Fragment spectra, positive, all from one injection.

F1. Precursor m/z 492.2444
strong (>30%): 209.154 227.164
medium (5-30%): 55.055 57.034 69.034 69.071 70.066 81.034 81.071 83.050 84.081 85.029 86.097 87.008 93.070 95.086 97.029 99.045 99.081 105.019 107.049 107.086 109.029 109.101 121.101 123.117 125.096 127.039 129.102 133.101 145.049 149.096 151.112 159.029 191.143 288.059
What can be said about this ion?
Composition C22H38NO11+; not identified further. (p = 0.99). Collision energy 27.5.
Peak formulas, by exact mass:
  227.164 C13H23O3+
  209.154 C13H21O2+
  191.143 C13H19O+
  159.029 C6H7O5+
  151.112 C10H15O+
  149.096 C10H13O+
  145.049 C6H9O4+
  133.101 C10H13+
  127.039 C6H7O3+
  125.096 C8H13O+
  123.117 C9H15+
  121.101 C9H13+
  109.101 C8H13+
  109.029 C6H5O2+
  107.086 C8H11+
  107.049 C7H7O+
  105.019 C3H5O4+
  99.081 C6H11O+
  99.045 C5H7O2+
  97.029 C5H5O2+
  95.086 C7H11+
  93.070 C7H9+
  87.008 C3H3O3+
  85.029 C4H5O2+
  83.050 C5H7O+
  81.071 C6H9+
  81.034 C5H5O+
  69.071 C5H9+
  69.034 C4H5O+
  57.034 C3H5O+
  55.055 C4H7+

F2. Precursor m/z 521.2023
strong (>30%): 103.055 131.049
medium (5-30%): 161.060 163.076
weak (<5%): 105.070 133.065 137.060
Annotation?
Composition C26H33O11+; not identified further. (p = 1.00). Collision energy 27.5.
Peak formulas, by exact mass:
  163.076 C10H11O2+
  161.060 C10H9O2+
  131.049 C9H7O+
  103.055 C8H7+

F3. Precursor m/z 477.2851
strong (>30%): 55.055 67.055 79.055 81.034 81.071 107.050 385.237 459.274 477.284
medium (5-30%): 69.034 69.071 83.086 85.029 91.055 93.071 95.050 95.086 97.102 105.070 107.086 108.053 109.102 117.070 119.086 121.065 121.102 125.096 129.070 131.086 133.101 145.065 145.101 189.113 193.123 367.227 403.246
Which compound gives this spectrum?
Composition C27H41O7+; not identified further. (p = 0.97). Collision energy 27.5.
Peak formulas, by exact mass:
  477.284 precursor
  459.274 C27H39O6+
  385.237 C24H33O4+
  367.227 C24H31O3+
  193.123 C12H17O2+
  189.113 C9H17O4+
  145.101 C11H13+
  145.065 C10H9O+
  133.101 C10H13+
  131.086 C10H11+
  129.070 C10H9+
  125.096 C8H13O+
  121.102 C9H13+
  121.065 C8H9O+
  119.086 C9H11+
  117.070 C9H9+
  109.102 C8H13+
  107.086 C8H11+
  107.050 C7H7O+
  105.070 C8H9+
  97.102 C7H13+
  95.086 C7H11+
  95.050 C6H7O+
  93.071 C7H9+
  91.055 C7H7+
  85.029 C4H5O2+
  83.086 C6H11+
  81.071 C6H9+
  81.034 C5H5O+
  79.055 C6H7+
  69.071 C5H9+
  69.034 C4H5O+
  67.055 C5H7+
  55.055 C4H7+

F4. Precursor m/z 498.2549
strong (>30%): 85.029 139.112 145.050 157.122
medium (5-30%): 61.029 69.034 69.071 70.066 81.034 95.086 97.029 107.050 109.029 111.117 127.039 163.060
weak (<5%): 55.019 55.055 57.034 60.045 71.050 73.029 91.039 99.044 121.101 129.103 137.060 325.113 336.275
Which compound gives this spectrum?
Ion C21H40NO12+, likely [M+NH4]+ of C21H36O12; structure open. (p = 0.96). Collision energy 27.5.
Peak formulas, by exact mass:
  163.060 C6H11O5+
  157.122 C9H17O2+
  145.050 C6H9O4+
  139.112 C9H15O+
  127.039 C6H7O3+
  111.117 C8H15+
  109.029 C6H5O2+
  107.050 C7H7O+
  97.029 C5H5O2+
  95.086 C7H11+
  91.039 C3H7O3+
  85.029 C4H5O2+
  81.034 C5H5O+
  69.071 C5H9+
  69.034 C4H5O+
  61.029 C2H5O2+
  57.034 C3H5O+

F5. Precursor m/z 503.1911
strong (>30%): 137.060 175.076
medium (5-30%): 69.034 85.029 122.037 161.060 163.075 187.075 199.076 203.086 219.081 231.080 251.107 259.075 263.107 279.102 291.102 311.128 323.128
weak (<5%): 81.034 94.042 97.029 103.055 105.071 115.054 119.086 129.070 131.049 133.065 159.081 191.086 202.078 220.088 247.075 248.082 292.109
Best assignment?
Composition C26H31O10+; not identified further. (p = 1.00). Collision energy 27.5.
Peak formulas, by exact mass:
  323.128 C20H19O4+
  311.128 C19H19O4+
  291.102 C19H15O3+
  279.102 C18H15O3+
  263.107 C18H15O2+
  259.075 C18H11O2+
  251.107 C17H15O2+
  219.081 C16H11O+
  203.086 C16H11+
  199.076 C13H11O2+
  175.076 C11H11O2+
  163.075 C10H11O2+
  161.060 C10H9O2+
  137.060 C8H9O2+
  131.049 C9H7O+
  103.055 C8H7+
  97.029 C5H5O2+
  85.029 C4H5O2+
  69.034 C4H5O+

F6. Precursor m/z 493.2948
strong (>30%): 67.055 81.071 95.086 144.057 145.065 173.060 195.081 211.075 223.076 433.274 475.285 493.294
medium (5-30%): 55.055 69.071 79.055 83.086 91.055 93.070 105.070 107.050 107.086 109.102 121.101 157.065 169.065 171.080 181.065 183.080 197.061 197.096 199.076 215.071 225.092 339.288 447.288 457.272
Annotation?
Composition C31H41O5+; not identified further. (p = 0.98). Collision energy 27.5.
Peak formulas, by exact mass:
  493.294 precursor
  475.285 C31H39O4+
  225.092 C15H13O2+
  223.076 C15H11O2+
  215.071 C13H11O3+
  211.075 C14H11O2+
  199.076 C13H11O2+
  197.096 C14H13O+
  197.061 C13H9O2+
  195.081 C14H11O+
  183.080 C13H11O+
  181.065 C13H9O+
  173.060 C11H9O2+
  171.080 C12H11O+
  169.065 C12H9O+
  157.065 C11H9O+
  145.065 C10H9O+
  144.057 C10H8O+•
  121.101 C9H13+
  109.102 C8H13+
  107.086 C8H11+
  107.050 C7H7O+
  105.070 C8H9+
  95.086 C7H11+
  93.070 C7H9+
  91.055 C7H7+
  83.086 C6H11+
  81.071 C6H9+
  79.055 C6H7+
  69.071 C5H9+
  67.055 C5H7+
  55.055 C4H7+

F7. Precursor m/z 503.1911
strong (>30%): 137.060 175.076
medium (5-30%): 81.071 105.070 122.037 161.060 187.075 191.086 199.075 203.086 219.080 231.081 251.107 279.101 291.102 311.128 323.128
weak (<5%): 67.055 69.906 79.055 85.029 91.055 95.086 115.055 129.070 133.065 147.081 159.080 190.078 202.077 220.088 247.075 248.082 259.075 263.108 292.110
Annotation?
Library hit: Dehydrodiconiferyl alcohol 4-O-beta-D-glucopyranoside; C26H32O11; [M+H-H2O]+; COc1cc(C2Oc3c(OC)cc(C=CCO)cc3C2CO)ccc1OC1OC(CO)C(O)C(O)C1O. A positional isomer or stereoisomer could give the same spectrum. Belongs to Phenylpropanoids and polyketides > 2-arylbenzofuran flavonoids. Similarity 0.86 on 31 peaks. Collision energy 27.5.
Peak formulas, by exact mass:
  311.128 C19H19O4+
  291.102 C19H15O3+
  263.108 C18H15O2+
  251.107 C17H15O2+
  247.075 C17H11O2+
  231.081 C17H11O+
  219.080 C16H11O+
  203.086 C16H11+
  199.075 C13H11O2+
  191.086 C15H11+
  187.075 C12H11O2+
  175.076 C11H11O2+
  161.060 C10H9O2+
  159.080 C11H11O+
  147.081 C10H11O+
  137.060 C8H9O2+
  133.065 C9H9O+
  129.070 C10H9+
  105.070 C8H9+
  85.029 C4H5O2+

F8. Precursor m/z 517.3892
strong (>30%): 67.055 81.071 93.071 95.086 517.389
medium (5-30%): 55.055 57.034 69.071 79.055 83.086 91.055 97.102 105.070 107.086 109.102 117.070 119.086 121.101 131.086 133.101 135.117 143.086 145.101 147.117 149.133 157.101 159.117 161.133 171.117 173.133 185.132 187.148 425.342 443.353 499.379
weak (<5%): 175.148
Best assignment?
Composition C32H53O5+; not identified further. (p = 0.98). Collision energy 27.5.
Peak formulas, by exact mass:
  517.389 precursor
  499.379 C32H51O4+
  443.353 C29H47O3+
  425.342 C29H45O2+
  187.148 C14H19+
  185.132 C14H17+
  175.148 C13H19+
  173.133 C13H17+
  171.117 C13H15+
  161.133 C12H17+
  159.117 C12H15+
  157.101 C12H13+
  149.133 C11H17+
  147.117 C11H15+
  145.101 C11H13+
  143.086 C11H11+
  135.117 C10H15+
  133.101 C10H13+
  131.086 C10H11+
  121.101 C9H13+
  119.086 C9H11+
  117.070 C9H9+
  109.102 C8H13+
  107.086 C8H11+
  105.070 C8H9+
  97.102 C7H13+
  95.086 C7H11+
  93.071 C7H9+
  91.055 C7H7+
  83.086 C6H11+
  81.071 C6H9+
  79.055 C6H7+
  69.071 C5H9+
  67.055 C5H7+
  57.034 C3H5O+
  55.055 C4H7+

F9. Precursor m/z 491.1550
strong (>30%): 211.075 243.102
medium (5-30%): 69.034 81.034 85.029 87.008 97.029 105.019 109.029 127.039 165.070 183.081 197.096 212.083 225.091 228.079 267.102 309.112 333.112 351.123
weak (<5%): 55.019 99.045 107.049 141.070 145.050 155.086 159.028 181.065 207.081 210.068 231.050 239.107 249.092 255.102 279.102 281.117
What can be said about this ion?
Ion C24H27O11+, likely [M+H]+ of C24H26O11; structure open. (p = 0.98). Collision energy 27.5.
Peak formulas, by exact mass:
  351.123 C21H19O5+
  333.112 C21H17O4+
  309.112 C19H17O4+
  281.117 C18H17O3+
  267.102 C17H15O3+
  243.102 C15H15O3+
  225.091 C15H13O2+
  211.075 C14H11O2+
  197.096 C14H13O+
  183.081 C13H11O+
  165.070 C13H9+
  159.028 C6H7O5+
  145.050 C6H9O4+
  127.039 C6H7O3+
  109.029 C6H5O2+
  105.019 C3H5O4+
  97.029 C5H5O2+
  87.008 C3H3O3+
  85.029 C4H5O2+
  81.034 C5H5O+
  69.034 C4H5O+

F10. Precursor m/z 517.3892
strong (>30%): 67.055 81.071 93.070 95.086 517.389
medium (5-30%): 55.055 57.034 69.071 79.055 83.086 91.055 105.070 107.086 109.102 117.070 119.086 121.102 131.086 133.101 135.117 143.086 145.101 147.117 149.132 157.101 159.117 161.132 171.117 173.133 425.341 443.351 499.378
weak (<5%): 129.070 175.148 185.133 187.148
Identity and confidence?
Composition C32H53O5+; not identified further. (p = 0.98). Collision energy 27.5.
Peak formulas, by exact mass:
  517.389 precursor
  425.341 C29H45O2+
  187.148 C14H19+
  185.133 C14H17+
  175.148 C13H19+
  173.133 C13H17+
  171.117 C13H15+
  161.132 C12H17+
  159.117 C12H15+
  157.101 C12H13+
  149.132 C11H17+
  147.117 C11H15+
  145.101 C11H13+
  143.086 C11H11+
  135.117 C10H15+
  133.101 C10H13+
  131.086 C10H11+
  129.070 C10H9+
  121.102 C9H13+
  119.086 C9H11+
  117.070 C9H9+
  109.102 C8H13+
  107.086 C8H11+
  105.070 C8H9+
  95.086 C7H11+
  93.070 C7H9+
  91.055 C7H7+
  83.086 C6H11+
  81.071 C6H9+
  79.055 C6H7+
  69.071 C5H9+
  67.055 C5H7+
  57.034 C3H5O+
  55.055 C4H7+

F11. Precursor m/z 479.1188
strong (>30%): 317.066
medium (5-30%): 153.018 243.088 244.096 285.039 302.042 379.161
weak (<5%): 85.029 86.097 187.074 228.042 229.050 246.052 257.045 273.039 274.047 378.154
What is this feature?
[M+H]+ of C22H22O12. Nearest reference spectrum Isorhamnetin-3-O-glucoside, o1c(-c2ccc(O)c(OC)c2)c(OC2OC(CO)C(O)C(O)C2O)c(=O)c2c(O)cc(O)cc12; the fit is partial, so an isomer is as likely. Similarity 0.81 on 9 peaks. Collision energy 27.5.
Peak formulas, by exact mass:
  317.066 C16H13O7+
  302.042 C15H10O7+•
  285.039 C15H9O6+
  273.039 C14H9O6+
  257.045 C14H9O5+
  229.050 C13H9O4+
  153.018 C7H5O4+
  85.029 C4H5O2+

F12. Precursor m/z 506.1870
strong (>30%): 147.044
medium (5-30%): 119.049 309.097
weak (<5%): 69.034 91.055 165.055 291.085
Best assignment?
Ion C21H32NO13+, likely [M+NH4]+ of C21H28O13; structure open. Likely class: Cinnamic acids and derivatives. (p = 0.98). Collision energy 27.5.
Possible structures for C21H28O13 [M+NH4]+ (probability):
  O=C(C=Cc1ccc(OC2OC(CO)C(O)C(O)C2O)cc1)OC1OC(CO)C(O)C(O)C1O (in silico): 0.20
  other: 0.80
Peak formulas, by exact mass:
  147.044 C9H7O2+
  119.049 C8H7O+
  91.055 C7H7+

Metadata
Organism listed for the study: Bletilla striata
MS platform: Q Exactive
Dataset: Reference metabolome of Bletilla striata, several tissues, redundant spectra removed
